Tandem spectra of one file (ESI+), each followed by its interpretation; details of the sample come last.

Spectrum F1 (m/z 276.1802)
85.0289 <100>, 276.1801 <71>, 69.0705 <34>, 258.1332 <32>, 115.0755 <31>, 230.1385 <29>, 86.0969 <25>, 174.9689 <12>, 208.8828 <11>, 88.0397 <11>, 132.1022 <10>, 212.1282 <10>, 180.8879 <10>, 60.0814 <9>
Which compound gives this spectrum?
CAR 6:0;O, C13H25NO5, [M+H]+; acylcarnitine by its class-specific fragments. The places of the oxygens and of any double bond are not determined. tR 0.7 min.
Peak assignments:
  60.0814 C3H10N+
  69.0705 C5H9+
  85.0289 C4H5O2+
  86.0969 C5H12N+
  88.0397 C3H6NO2+
  115.0755 C6H11O2+
  132.1022 C6H14NO2+
  212.1282 C11H18NO3+
  230.1385 C11H20NO4+
  276.1801 C13H26NO5+ precursor

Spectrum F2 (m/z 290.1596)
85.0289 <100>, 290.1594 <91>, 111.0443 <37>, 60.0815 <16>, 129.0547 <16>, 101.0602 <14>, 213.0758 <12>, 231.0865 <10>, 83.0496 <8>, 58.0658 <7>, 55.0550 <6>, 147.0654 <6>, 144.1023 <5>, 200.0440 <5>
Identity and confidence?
C13H23NO6, seen as [M+H]+: CAR 6:1;O2. tR 0.7 min.
Peak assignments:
  55.0550 C4H7+
  60.0815 C3H10N+
  83.0496 C5H7O+
  85.0289 C4H5O2+
  101.0602 C5H9O2+
  111.0443 C6H7O2+
  129.0547 C6H9O3+
  144.1023 C7H14NO2+
  213.0758 C10H13O5+
  231.0865 C10H15O6+
  290.1594 C13H24NO6+ precursor

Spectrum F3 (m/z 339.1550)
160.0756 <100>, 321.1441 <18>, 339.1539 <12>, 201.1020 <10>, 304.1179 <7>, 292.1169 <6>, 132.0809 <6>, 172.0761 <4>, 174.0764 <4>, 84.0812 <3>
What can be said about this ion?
Likely formula C16H22N2O6 ([M+H]+, ion C16H23N2O6+). tR 0.7 min.
Peak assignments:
  132.0809 C9H10N+
  160.0756 C10H10NO+
  172.0761 C11H10NO+
  201.1020 C12H13N2O+
  304.1179 C16H18NO5+
  321.1441 C16H21N2O5+
  339.1539 C16H23N2O6+ precursor
Structure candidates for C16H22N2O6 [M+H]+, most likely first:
  Oc1ccc2[nH]cc(CCNCC3(O)OCC(O)C(O)C3O)c2c1 0.11
  OCC1OC(O)C(NCCc2c[nH]c3ccc(O)cc23)C(O)C1O (in silico) 0.04
  OCC1OC(NCCc2c[nH]c3ccc(O)cc23)C(O)C(O)C1O (in silico) 0.04
  other 0.81

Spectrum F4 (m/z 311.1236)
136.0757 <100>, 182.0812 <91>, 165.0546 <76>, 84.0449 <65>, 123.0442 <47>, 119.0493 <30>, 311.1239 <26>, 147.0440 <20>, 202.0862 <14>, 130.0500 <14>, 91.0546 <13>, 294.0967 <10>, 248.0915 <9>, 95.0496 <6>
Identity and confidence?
Putatively Glutamyltyrosine (C14H18N2O6, [M+H]+): C(Cc1ccc(O)cc1)(N=C(O)CCC(N)C(=O)O)C(=O)O Isomers are not excluded. tR 0.7 min.
Peak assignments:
  84.0449 C4H6NO+
  91.0546 C7H7+ benzyl/tropylium
  95.0496 C6H7O+ (*c1ccc(O)cc1)
  119.0493 C8H7O+
  123.0442 C7H7O2+
  130.0500 C5H8NO3+
  136.0757 C8H10NO+ tyrosine immonium
  147.0440 C9H7O2+
  165.0546 C9H9O3+ (*C(Cc1ccc(O)cc1)C(=O)O)
  182.0812 C9H12NO3+
  202.0862 C12H12NO2+
  248.0915 C13H14NO4+
  294.0967 C14H16NO6+
  311.1239 C14H19N2O6+ precursor

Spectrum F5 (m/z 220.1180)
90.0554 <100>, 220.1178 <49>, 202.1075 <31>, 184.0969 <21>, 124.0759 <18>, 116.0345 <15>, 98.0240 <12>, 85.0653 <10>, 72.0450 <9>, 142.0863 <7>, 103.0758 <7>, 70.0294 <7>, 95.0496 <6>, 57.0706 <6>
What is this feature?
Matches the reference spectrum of pantothenic acid. Formula C9H17NO5, ion [M+H]+, structure CC(C)(CO)C(O)C(=O)NCCC(=O)O. tR 0.8 min.
Peak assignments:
  57.0706 C4H9+
  70.0294 C3H4NO+
  72.0450 C3H6NO+
  85.0653 C5H9O+
  90.0554 C3H8NO2+
  95.0496 C6H7O+
  98.0240 C4H4NO2+
  103.0758 C5H11O2+ (*C(O)C(C)(C)CO)
  116.0345 C4H6NO3+ (*C(=O)NCCC(=O)O)
  124.0759 C7H10NO+
  142.0863 C7H12NO2+
  184.0969 C9H14NO3+
  202.1075 C9H16NO4+
  220.1178 C9H18NO5+ precursor

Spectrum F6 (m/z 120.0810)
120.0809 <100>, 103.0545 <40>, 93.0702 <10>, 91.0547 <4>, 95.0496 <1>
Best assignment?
The ion is C8H10N+. tR 0.8 min.
Peak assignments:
  91.0547 C7H7+
  93.0702 C7H9+
  103.0545 C8H7+
  120.0809 C8H10N+ precursor

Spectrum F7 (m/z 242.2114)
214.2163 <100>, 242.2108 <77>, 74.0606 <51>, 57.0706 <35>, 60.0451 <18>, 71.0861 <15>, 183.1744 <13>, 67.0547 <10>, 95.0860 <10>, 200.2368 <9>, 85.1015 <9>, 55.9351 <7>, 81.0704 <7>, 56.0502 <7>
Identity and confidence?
The ion is C14H28NO2+. tR 0.8 min.
Peak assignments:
  56.0502 C3H6N+
  57.0706 C4H9+
  60.0451 C2H6NO+
  67.0547 C5H7+
  71.0861 C5H11+
  74.0606 C3H8NO+
  81.0704 C6H9+
  85.1015 C6H13+
  95.0860 C7H11+
  183.1744 C12H23O+
  214.2163 C13H28NO+
  242.2108 C14H28NO2+ precursor

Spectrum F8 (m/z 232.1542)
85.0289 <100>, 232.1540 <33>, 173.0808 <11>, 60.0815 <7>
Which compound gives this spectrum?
Lipid: CAR 4:0 (C11H21NO4, [M+H]+). Branching and the place of the chain on the backbone are not determined. tR 0.9 min.
Peak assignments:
  60.0815 C3H10N+
  85.0289 C4H5O2+
  173.0808 C8H13O4+
  232.1540 C11H22NO4+ precursor

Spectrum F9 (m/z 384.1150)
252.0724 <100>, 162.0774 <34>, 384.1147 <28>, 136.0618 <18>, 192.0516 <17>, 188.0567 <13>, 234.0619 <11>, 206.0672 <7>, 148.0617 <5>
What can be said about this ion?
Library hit: S-N6-succinyladenosine; C14H17N5O8; [M+H]+; n1cn(C2OC(CO)C(O)C2O)c2ncnc(NC(CC(=O)O)C(=O)O)c12. tR 0.9 min.
Peak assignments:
  136.0618 C5H6N5+ protonated adenine
  384.1147 C14H18N5O8+ precursor

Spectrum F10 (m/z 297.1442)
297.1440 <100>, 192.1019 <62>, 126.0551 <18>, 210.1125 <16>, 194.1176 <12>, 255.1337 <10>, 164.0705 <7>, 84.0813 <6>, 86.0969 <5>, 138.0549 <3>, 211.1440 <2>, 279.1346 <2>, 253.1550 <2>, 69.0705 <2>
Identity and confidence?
Likely formula C14H20N2O5 ([M+H]+, ion C14H21N2O5+). tR 0.9 min.
Peak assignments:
  84.0813 C5H10N+
  86.0969 C5H12N+
  126.0551 C6H8NO2+
  138.0549 C7H8NO2+
  164.0705 C9H10NO2+
  192.1019 C11H14NO2+
  194.1176 C11H16NO2+
  210.1125 C11H16NO3+
  255.1337 C12H19N2O4+
  297.1440 C14H21N2O5+ precursor
Structure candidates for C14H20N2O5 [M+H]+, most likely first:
  CC(=O)NC(CCCCn1cc(O)c(=O)cc1C)C(=O)O (in silico) 0.07
  CC(=O)NC(CCCCn1ccc(=O)c(O)c1C)C(=O)O (in silico) 0.05
  CC(=O)NC(CCCCNCC(=O)c1ccco1)C(=O)O (in silico) 0.04
  other 0.84

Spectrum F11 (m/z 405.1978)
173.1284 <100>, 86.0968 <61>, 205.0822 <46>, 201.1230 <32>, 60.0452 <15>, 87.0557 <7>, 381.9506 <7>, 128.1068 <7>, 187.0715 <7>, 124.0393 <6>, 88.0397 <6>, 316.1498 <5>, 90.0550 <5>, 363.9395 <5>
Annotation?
Likely formula C16H28N4O8 ([M+H]+, ion C16H29N4O8+). Likely class: Polypeptides. tR 1.0 min.
Peak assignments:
  60.0452 C2H6NO+
  86.0968 C5H12N+
  87.0557 C3H7N2O+
  88.0397 C3H6NO2+
  90.0550 C3H8NO2+
  124.0393 C6H6NO2+
  128.1068 C7H14NO+
  173.1284 C8H17N2O2+
  187.0715 C7H11N2O4+
  201.1230 C9H17N2O3+
  205.0822 C7H13N2O5+
  316.1498 C13H22N3O6+
Structure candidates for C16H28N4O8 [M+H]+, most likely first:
  CC(C)CC(NC(=O)C(N)CO)C(=O)NC(CC(=O)O)C(=O)NC(C)C(=O)O (in silico) 0.17
  other 0.83

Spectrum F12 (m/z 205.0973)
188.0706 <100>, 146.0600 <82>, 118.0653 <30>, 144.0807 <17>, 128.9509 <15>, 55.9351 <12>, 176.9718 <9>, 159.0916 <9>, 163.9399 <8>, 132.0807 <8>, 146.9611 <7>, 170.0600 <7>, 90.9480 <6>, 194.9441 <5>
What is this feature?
Level 3: C11H12N2O2 | [M+H]+ | Tryptophan or isomer | O=C(O)C(N)Cc1c[nH]c2ccccc12 Alternative with the same formula: O=C(O)CNCc1c[nH]c2ccccc12. tR 1.1 min.
Peak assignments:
  118.0653 C8H8N+
  132.0807 C9H10N+
  144.0807 C10H10N+
  146.0600 C9H8NO+
  159.0916 C10H11N2+
  170.0600 C11H8NO+
  188.0706 C11H10NO2+

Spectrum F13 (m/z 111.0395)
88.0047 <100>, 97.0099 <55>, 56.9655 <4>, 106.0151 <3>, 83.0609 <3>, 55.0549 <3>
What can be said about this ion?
No annotation. tR 1.1 min.

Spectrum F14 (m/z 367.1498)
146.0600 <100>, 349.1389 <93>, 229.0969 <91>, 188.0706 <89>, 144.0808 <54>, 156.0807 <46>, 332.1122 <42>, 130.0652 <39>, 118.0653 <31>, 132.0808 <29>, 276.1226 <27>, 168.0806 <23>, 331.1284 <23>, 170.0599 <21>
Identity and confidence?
Tentative: 1-beta-D-Glucopyranosyl-L-tryptophan (C17H22N2O7, [M+H]+), NC(Cc1cn(C2OC(CO)C(O)C(O)C2O)c2ccccc12)C(=O)O, or a close isomer. tR 1.1 min.
Peak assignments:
  118.0653 C8H8N+
  130.0652 C9H8N+
  132.0808 C9H10N+
  144.0808 C10H10N+
  146.0600 C9H8NO+
  156.0807 C11H10N+
  168.0806 C12H10N+
  170.0599 C11H8NO+
  188.0706 C11H10NO2+
  229.0969 C13H13N2O2+
  276.1226 C15H18NO4+
  332.1122 C17H18NO6+

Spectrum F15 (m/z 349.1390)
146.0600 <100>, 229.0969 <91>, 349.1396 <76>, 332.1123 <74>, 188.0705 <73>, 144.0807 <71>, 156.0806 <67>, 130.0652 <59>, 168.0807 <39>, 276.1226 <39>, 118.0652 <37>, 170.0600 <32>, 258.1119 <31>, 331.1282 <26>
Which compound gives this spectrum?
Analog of 1-beta-D-Glucopyranosyl-L-tryptophan (NC(Cc1cn(C2OC(CO)C(O)C(O)C2O)c2ccccc12)C(=O)O); mass difference -18.0106, -H2O. 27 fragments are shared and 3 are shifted. That gives C17H21N2O6+. Reads as water lost: an anhydro form, or an in-source dehydration ion of the same compound. The scaffold is a hypothesis. May be an in-source fragment of F14. tR 1.2 min.
Peak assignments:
  118.0652 C8H8N+
  130.0652 C9H8N+
  144.0807 C10H10N+
  146.0600 C9H8NO+
  156.0806 C11H10N+
  168.0807 C12H10N+
  170.0600 C11H8NO+
  188.0705 C11H10NO2+
  229.0969 C13H13N2O2+
  258.1119 C15H16NO3+
  276.1226 C15H18NO4+
  332.1123 C17H18NO6+
  349.1396 C17H21N2O6+ precursor

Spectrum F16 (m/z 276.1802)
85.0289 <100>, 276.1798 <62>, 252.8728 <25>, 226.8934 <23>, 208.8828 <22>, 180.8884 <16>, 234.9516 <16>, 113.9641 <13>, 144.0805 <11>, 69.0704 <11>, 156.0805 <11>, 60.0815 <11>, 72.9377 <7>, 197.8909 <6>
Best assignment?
Level 3: CAR 6:0;O | C13H25NO5 | [M+H]+. tR 1.2 min.
Peak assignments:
  60.0815 C3H10N+
  69.0704 C5H9+
  85.0289 C4H5O2+
  144.0805 C10H10N+
  276.1798 C13H26NO5+ precursor

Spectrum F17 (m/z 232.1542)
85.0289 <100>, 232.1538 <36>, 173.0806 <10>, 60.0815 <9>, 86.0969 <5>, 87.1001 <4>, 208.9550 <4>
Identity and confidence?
CAR 4:0, C11H22NO4, [M]+ (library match). tR 1.2 min.
Peak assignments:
  60.0815 C3H10N+
  85.0289 C4H5O2+
  173.0806 C8H13O4+
  232.1538 C11H22NO4+ precursor

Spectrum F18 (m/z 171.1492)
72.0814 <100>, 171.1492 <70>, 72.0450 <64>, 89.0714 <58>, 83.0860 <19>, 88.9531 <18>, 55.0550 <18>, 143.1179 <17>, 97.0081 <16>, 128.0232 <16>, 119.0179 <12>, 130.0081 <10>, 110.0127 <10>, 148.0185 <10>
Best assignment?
Likely formula C9H18N2O ([M+H]+, ion C9H19N2O+). tR 1.2 min.
Peak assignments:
  55.0550 C4H7+
  72.0450 C3H6NO+
  72.0814 C4H10N+
  83.0860 C6H11+
  89.0714 C3H9N2O+
  143.1179 C7H15N2O+
  171.1492 C9H19N2O+ precursor
Structure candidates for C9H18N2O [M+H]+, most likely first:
  CC(C)C(N)C(=O)N1CCCC1 0.08
  3-Cyclohexyl-1,1-dimethylurea, CN(C)C(=O)NC1CCCCC1 0.04
  other 0.88

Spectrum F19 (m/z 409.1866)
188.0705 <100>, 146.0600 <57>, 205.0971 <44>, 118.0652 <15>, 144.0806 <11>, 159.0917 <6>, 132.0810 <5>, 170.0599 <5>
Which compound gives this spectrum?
The ion is C22H25N4O4+. Likely class: Indoles and derivatives. tR 1.3 min.
Peak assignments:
  118.0652 C8H8N+
  132.0810 C9H10N+
  144.0806 C10H10N+
  146.0600 C9H8NO+
  159.0917 C10H11N2+
  170.0599 C11H8NO+
  188.0705 C11H10NO2+
  205.0971 C11H13N2O2+
Structure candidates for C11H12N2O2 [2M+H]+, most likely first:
  Tryptophan, NC(Cc1c[nH]c2ccccc12)C(=O)O 0.30
  other 0.70

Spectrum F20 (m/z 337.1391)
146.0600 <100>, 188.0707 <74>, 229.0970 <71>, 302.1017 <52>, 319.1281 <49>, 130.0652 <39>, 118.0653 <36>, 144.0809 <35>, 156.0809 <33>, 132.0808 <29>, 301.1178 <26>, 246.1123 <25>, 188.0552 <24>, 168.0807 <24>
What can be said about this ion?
Level 3: related to the [M+H]+ ion of 1-beta-D-Glucopyranosyl-L-tryptophan, NC(Cc1cn(C2OC(CO)C(O)C(O)C2O)c2ccccc12)C(=O)O, with -CH2O (-30.0106 Da). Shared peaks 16, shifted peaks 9. That gives C16H20N2O6 ([M+H]+). The link is tentative. tR 1.3 min.
Peak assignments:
  118.0653 C8H8N+
  130.0652 C9H8N+
  132.0808 C9H10N+
  144.0809 C10H10N+
  146.0600 C9H8NO+
  156.0809 C11H10N+
  168.0807 C12H10N+
  188.0552 C7H10NO5+
  188.0707 C11H10NO2+
  229.0970 C13H13N2O2+
  246.1123 C14H16NO3+
  302.1017 C16H16NO5+

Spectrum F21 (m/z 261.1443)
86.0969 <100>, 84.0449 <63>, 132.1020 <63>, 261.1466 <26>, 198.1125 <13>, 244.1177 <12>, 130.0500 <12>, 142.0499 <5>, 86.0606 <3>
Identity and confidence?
gamma-Glutamylleucine, C11H20N2O5, [M+H]+, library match (level 2). SMILES O=C(O)C(CC(C)C)NC(=O)CCC(N)C(=O)O No standard was run, so an isomer is possible. tR 1.4 min.
Peak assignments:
  84.0449 C4H6NO+
  86.0606 C4H8NO+
  86.0969 C5H12N+
  130.0500 C5H8NO3+
  132.1020 C6H14NO2+
  142.0499 C6H8NO3+
  198.1125 C10H16NO3+
  244.1177 C11H18NO5+
  261.1466 C11H21N2O5+ precursor

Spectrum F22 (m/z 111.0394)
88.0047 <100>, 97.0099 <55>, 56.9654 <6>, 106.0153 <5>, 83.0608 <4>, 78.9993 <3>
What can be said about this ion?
Unassigned. tR 1.5 min.

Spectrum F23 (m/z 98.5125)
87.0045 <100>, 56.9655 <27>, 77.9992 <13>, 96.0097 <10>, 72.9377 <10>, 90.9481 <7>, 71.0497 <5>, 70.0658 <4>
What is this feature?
No confident match or formula. tR 1.7 min.

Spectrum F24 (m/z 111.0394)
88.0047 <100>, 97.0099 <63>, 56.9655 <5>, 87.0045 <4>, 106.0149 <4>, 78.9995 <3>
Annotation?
No annotation. tR 1.8 min.

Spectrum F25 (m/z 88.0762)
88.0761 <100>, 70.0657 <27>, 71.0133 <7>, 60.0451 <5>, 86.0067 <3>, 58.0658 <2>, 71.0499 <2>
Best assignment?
Likely formula C4H9NO ([M+H]+, ion C4H10NO+). tR 1.8 min.
Peak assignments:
  58.0658 C3H8N+
  60.0451 C2H6NO+
  70.0657 C4H8N+
  71.0499 C4H7O+
  88.0761 C4H10NO+ precursor
Structure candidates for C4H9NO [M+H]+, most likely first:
  2-(1-Aziridinyl)ethanol, OCCN1CC1 0.09
  pyrrolidin-3-ol, OC1CCNC1 0.04
  other 0.87

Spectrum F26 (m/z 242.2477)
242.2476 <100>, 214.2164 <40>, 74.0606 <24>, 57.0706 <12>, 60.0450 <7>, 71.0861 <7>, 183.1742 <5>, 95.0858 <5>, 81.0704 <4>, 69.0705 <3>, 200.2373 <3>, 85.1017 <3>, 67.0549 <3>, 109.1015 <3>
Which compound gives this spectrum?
Likely formula C15H31NO ([M+H]+, ion C15H32NO+). tR 1.9 min.
Peak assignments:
  57.0706 C4H9+
  60.0450 C2H6NO+
  67.0549 C5H7+
  69.0705 C5H9+
  71.0861 C5H11+
  74.0606 C3H8NO+
  81.0704 C6H9+
  85.1017 C6H13+
  95.0858 C7H11+
  109.1015 C8H13+
  183.1742 C12H23O+
  200.2373 C13H30N+
  214.2164 C13H28NO+
  242.2476 C15H32NO+ precursor

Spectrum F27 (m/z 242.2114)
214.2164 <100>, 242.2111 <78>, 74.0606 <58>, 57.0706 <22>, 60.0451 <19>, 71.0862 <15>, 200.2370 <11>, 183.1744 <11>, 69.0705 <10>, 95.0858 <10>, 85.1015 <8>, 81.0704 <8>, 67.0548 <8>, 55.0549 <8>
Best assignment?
The ion is C14H28NO2+. tR 2.0 min.
Peak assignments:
  55.0549 C4H7+
  57.0706 C4H9+
  60.0451 C2H6NO+
  67.0548 C5H7+
  69.0705 C5H9+
  71.0862 C5H11+
  74.0606 C3H8NO+
  81.0704 C6H9+
  85.1015 C6H13+
  95.0858 C7H11+
  183.1744 C12H23O+
  214.2164 C13H28NO+
  242.2111 C14H28NO2+ precursor

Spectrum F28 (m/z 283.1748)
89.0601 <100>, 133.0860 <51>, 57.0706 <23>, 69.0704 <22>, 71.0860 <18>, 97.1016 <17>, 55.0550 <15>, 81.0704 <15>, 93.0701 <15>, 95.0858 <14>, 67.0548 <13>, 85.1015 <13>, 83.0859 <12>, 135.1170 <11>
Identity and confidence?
Hexaethylene glycol, OCCOCCOCCOCCOCCOCCO; C12H26O7, [M+H]+. No standard was run. tR 2.2 min.
Peak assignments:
  55.0550 C4H7+
  57.0706 C4H9+
  67.0548 C5H7+
  69.0704 C5H9+
  71.0860 C5H11+
  81.0704 C6H9+
  83.0859 C6H11+
  85.1015 C6H13+
  89.0601 C4H9O2+ (*CCOCCO)
  93.0701 C7H9+
  95.0858 C7H11+
  97.1016 C7H13+
  133.0860 C6H13O3+ (*CCOCCOCCO)
  135.1170 C10H15+
Structure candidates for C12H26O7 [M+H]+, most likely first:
  Hexaethylene glycol, OCCOCCOCCOCCOCCOCCO 0.91
  other 0.09

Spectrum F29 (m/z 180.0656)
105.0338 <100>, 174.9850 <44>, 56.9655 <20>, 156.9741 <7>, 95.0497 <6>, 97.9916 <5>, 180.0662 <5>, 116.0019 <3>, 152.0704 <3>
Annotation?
The ion is C9H10NO3+. tR 2.4 min.
Peak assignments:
  95.0497 C6H7O+
  105.0338 C7H5O+
  180.0662 C9H10NO3+ precursor

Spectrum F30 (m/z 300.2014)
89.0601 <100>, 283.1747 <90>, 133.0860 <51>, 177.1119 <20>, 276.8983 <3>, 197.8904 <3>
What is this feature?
Hexaethylene glycol, OCCOCCOCCOCCOCCOCCO; C12H26O7, [M+NH4]+. No standard was run. tR 2.4 min.
Peak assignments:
  89.0601 C4H9O2+ (*CCOCCO)
  133.0860 C6H13O3+ (*CCOCCOCCO)
  283.1747 C12H27O7+
Structure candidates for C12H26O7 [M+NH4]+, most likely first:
  Hexaethylene glycol, OCCOCCOCCOCCOCCOCCO 0.93
  other 0.07

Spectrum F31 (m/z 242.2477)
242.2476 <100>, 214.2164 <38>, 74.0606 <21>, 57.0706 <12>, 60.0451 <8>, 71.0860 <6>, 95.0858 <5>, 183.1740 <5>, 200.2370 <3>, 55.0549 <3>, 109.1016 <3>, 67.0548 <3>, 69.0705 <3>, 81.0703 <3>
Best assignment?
Likely formula C15H31NO ([M+H]+, ion C15H32NO+). tR 2.5 min.
Peak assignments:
  55.0549 C4H7+
  57.0706 C4H9+
  60.0451 C2H6NO+
  67.0548 C5H7+
  69.0705 C5H9+
  71.0860 C5H11+
  74.0606 C3H8NO+
  81.0703 C6H9+
  95.0858 C7H11+
  109.1016 C8H13+
  183.1740 C12H23O+
  200.2370 C13H30N+
  214.2164 C13H28NO+
  242.2476 C15H32NO+ precursor

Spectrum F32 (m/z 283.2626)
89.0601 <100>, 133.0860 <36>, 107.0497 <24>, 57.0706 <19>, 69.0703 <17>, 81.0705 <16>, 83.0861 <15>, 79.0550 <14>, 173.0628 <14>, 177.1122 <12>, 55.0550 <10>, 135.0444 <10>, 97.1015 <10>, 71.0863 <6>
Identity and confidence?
The ion is C18H35O2+. tR 2.6 min.
Peak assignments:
  55.0550 C4H7+
  57.0706 C4H9+
  69.0703 C5H9+
  71.0863 C5H11+
  79.0550 C6H7+
  81.0705 C6H9+
  83.0861 C6H11+
  97.1015 C7H13+

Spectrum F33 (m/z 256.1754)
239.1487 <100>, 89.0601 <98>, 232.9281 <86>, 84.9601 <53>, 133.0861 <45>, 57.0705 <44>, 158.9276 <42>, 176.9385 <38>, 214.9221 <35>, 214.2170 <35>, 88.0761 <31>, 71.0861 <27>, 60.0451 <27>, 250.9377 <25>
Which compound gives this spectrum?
The ion is C10H26NO6+. tR 2.6 min.
Peak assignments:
  57.0705 C4H9+
  71.0861 C5H11+
  89.0601 C4H9O2+
  133.0861 C6H13O3+
  239.1487 C10H23O6+

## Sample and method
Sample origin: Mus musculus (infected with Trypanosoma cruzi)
MS platform: Q Exactive
Sample metadata: method: polar C18, positive mode, Q Exactive; extract: methanol (100%); latitude and longitude as deposited: 35.19 N, 97.44 W; treatment: untreated; health: chronic Chagas disease; material: blood plasma
Data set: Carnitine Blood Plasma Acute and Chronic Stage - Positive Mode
Keywords: Mice, carnitine, positive polarity, blood, serum, Polar C-18 Column
